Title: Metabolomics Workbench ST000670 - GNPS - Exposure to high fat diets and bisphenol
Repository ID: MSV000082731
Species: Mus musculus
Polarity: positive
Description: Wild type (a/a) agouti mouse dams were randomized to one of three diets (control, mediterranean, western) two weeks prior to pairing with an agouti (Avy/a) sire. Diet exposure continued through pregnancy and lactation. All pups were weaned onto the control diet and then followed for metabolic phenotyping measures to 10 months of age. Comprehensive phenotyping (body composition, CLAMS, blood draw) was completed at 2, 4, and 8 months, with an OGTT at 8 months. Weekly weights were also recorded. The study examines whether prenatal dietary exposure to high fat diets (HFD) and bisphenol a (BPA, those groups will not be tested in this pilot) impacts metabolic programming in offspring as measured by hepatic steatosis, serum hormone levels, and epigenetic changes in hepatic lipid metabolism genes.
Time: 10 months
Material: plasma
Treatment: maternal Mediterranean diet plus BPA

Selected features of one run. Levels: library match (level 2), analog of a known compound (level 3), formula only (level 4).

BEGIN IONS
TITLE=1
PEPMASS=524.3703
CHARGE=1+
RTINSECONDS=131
524.369 76 precursor
506.360 13 C26H53NO6P+
184.073 100 C5H15NO4P+
125.000 6 C2H6O4P+
END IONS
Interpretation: The ion is C26H55NO7P+. Likely class: Glycerophospholipids.

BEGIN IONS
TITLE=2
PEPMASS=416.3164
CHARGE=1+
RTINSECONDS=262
416.316 100 precursor
399.334 24
399.279 4
399.251 14
398.241 4
343.225 59 C22H31O3+
319.283 4
287.163 54 C18H23O3+
249.186 17 C16H25O2+
247.204 16
199.069 4
193.122 32 C12H17O2+
191.142 40 C13H19O+
173.130 4
147.117 7 C11H15+
135.080 81 C9H11O+
119.081 4
88.113 4
END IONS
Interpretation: The ion is C26H42NO3+. Likely class: Benzene and substituted derivatives.
Candidates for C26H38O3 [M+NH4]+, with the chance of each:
  0.11 CC(C)(C)c1ccc(OCCCOCCCOc2ccc(C(C)(C)C)cc2)cc1 (in silico)
  0.89 something else

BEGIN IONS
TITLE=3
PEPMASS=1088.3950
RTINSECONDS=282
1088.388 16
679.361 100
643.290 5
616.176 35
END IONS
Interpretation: No annotation.

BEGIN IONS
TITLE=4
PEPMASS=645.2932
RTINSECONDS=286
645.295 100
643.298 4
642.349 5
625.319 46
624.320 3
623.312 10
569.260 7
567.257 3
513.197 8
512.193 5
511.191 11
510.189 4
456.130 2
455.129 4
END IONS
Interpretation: No annotation.

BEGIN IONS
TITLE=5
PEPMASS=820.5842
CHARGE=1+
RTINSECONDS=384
820.584 100 precursor
808.582 14
184.073 31 C5H15NO4P+
END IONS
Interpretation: The ion is C47H83NO8P+. Likely class: Glycerophospholipids.

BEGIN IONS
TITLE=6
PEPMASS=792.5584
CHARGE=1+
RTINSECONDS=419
792.562 100 precursor
786.600 21
785.587 25
784.580 7
651.534 69 C43H71O4+
184.073 10 C5H15NO4P+
END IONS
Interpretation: The ion is best explained as C45H79NO8P+.

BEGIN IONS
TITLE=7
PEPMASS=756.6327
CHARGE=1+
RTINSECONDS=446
754.576 9
738.626 100 C44H84NO7+
615.565 60
614.560 7
613.556 26 C41H73O3+
594.583 6 C38H76NO3+
576.572 45 C38H74NO2+
558.561 12 C38H72NO+
264.269 31 C18H34N+
END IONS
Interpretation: Level 3: HexCer 18:1;O2/20:0 | C44H85NO8 | [M+H]+.

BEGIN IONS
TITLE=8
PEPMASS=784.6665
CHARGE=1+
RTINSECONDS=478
784.658 68 precursor
766.658 100 C46H88NO7+
643.596 22
622.614 6
604.604 43
586.593 12
264.269 24 C18H34N+
END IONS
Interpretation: [M+H]+ of C46H89NO8. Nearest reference: HexCer 18:1;O2/22:0; the fit is partial. Class: hexosylceramide.

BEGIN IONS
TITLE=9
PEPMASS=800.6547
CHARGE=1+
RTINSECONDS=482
800.654 100 precursor
782.584 30
723.495 1
641.586 15 C43H77O3+
617.513 3
184.073 20 C5H15NO4P+
END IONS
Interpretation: Lipid: PC O-38:2 (C46H90NO7P, [M+H]+).

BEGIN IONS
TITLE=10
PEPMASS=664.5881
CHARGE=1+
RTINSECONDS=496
664.594 100 precursor
647.557 20 C41H75O5+
646.611 7
630.580 69
630.450 5
629.550 46 C41H73O4+
552.332 3
496.271 3
367.319 7 C23H43O3+
365.305 18 C23H41O3+
339.289 51 C21H39O3+
337.274 8 C21H37O3+
END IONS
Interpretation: Formula only (level 4): ion C41H78NO5+; adduct uncertain.

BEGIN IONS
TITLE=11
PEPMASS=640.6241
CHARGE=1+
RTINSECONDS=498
640.624 100 precursor
622.614 41 C40H80NO3+
608.593 4
605.557 2
604.603 6 C40H78NO2+
590.590 23 C39H76NO2+
572.570 3
340.360 2 C22H46NO+
320.330 2 C22H42N+
318.299 3 C18H40NO3+
300.290 6 C18H38NO2+
282.278 6 C18H36NO+
265.253 2 C18H33O+
264.268 6 C18H34N+
250.252 5 C17H32N+
236.237 2 C16H30N+
END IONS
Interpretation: The ion is C40H82NO4+. Likely class: Sphingolipids.

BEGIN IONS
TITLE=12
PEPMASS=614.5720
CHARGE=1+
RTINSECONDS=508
614.571 13 precursor
591.395 33
579.534 100 C37H71O4+
341.305 13 C21H41O3+
327.288 14 C20H39O3+
313.274 13 C19H37O3+
END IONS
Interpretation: Ion formula probably C37H76NO5+.
